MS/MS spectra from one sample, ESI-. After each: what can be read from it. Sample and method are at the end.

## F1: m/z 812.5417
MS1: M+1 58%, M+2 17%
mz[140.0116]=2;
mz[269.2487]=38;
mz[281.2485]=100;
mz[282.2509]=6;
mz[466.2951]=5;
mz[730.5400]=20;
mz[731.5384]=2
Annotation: Unassigned. RT 14.6 min. CE 30.

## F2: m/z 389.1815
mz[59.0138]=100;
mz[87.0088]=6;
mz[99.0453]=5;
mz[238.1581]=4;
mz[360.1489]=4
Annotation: Composition C18H29O9-; not identified further. RT 14.6 min. CE 30.
Assigned peaks: 59.0138 = C2H3O2- | 87.0088 = C3H3O3- | 99.0453 = C5H7O2-

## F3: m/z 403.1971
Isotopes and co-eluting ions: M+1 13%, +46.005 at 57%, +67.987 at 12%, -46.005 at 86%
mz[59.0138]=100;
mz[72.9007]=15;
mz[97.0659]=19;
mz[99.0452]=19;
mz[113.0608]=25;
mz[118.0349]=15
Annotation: Composition C19H31O9-; not identified further. RT 14.6 min. CE 30.
Assigned peaks: 59.0138 = C2H3O2- | 97.0659 = C6H9O- | 99.0452 = C5H7O2- | 113.0608 = C6H9O2-

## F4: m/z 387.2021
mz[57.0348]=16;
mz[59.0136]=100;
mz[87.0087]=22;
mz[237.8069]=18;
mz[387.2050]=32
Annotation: Composition C19H31O8-; not identified further. RT 14.6 min. CE 30.
Assigned peaks: 57.0348 = C3H5O- | 59.0136 = C2H3O2- | 87.0087 = C3H3O3- | 387.2050 = C19H31O8- (precursor)

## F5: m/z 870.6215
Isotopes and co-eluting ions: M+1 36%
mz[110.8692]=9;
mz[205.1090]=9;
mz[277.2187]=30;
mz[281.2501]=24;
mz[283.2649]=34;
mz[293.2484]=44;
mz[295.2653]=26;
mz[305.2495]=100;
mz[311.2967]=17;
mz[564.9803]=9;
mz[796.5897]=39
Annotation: Fragments are those of a phosphatidylcholine. Mass fits PC 38:3, C46H86NO8P, as [M+CH3COO]-. Sum composition; the individual chains are not resolved. RT 14.6 min. CE 30.
Assigned peaks: 205.1090 = C9H17O5- | 283.2649 = C18H35O2- | 293.2484 = C19H33O2- | 305.2495 = C20H33O2-

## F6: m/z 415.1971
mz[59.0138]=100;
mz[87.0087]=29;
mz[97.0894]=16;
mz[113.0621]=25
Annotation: Composition C20H31O9-; not identified further. RT 14.6 min. CE 30.
Assigned peaks: 59.0138 = C2H3O2- | 87.0087 = C3H3O3-

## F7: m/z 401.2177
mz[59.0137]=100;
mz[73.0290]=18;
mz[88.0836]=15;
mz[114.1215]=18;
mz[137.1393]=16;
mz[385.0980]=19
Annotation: Composition C20H33O8-; not identified further. RT 14.6 min. CE 30.
Assigned peaks: 59.0137 = C2H3O2- | 73.0290 = C3H5O2-

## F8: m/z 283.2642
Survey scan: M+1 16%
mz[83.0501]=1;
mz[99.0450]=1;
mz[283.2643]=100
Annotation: Composition C18H35O2-; not identified further. Class: Fatty Acyls. Possibly formed in the source. RT 14.6 min. CE 30.
Assigned peaks: 83.0501 = C5H7O- | 99.0450 = C5H7O2- | 283.2643 = C18H35O2- (precursor)

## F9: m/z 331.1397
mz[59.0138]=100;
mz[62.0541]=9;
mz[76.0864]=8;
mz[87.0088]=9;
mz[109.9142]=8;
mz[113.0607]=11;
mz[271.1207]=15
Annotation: Composition C15H23O8-; not identified further. RT 14.6 min. CE 30.
Assigned peaks: 59.0138 = C2H3O2- | 87.0088 = C3H3O3- | 113.0607 = C6H9O2-

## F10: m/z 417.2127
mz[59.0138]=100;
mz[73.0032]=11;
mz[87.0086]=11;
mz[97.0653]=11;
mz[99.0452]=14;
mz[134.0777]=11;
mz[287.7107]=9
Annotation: Composition C20H33O9-; not identified further. RT 14.6 min. CE 30.
Assigned peaks: 59.0138 = C2H3O2- | 87.0086 = C3H3O3- | 97.0653 = C6H9O- | 99.0452 = C5H7O2-

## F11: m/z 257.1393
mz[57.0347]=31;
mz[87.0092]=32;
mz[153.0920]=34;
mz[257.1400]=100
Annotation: Composition C13H21O5-; not identified further. RT 14.6 min. CE 30.
Assigned peaks: 57.0347 = C3H5O- | 87.0092 = C3H3O3- | 153.0920 = C9H13O2- | 257.1400 = C13H21O5- (precursor)

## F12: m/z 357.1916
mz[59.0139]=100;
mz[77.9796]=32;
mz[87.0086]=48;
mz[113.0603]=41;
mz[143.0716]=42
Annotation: Composition C18H29O7-; not identified further. RT 14.6 min. CE 30.
Assigned peaks: 59.0139 = C2H3O2- | 87.0086 = C3H3O3- | 113.0603 = C6H9O2- | 143.0716 = C7H11O3-

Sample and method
Source: Caenorhabditis elegans
Instrument: Thermo Orbitrap ID-X Tribrid
Time: day 1 adult
Genotype: wild type
Material: whole worms (day 1 adults)
Method: negative mode lipidomics, C18
Medium: NGM plates with OP50, 51 mM NaCl
This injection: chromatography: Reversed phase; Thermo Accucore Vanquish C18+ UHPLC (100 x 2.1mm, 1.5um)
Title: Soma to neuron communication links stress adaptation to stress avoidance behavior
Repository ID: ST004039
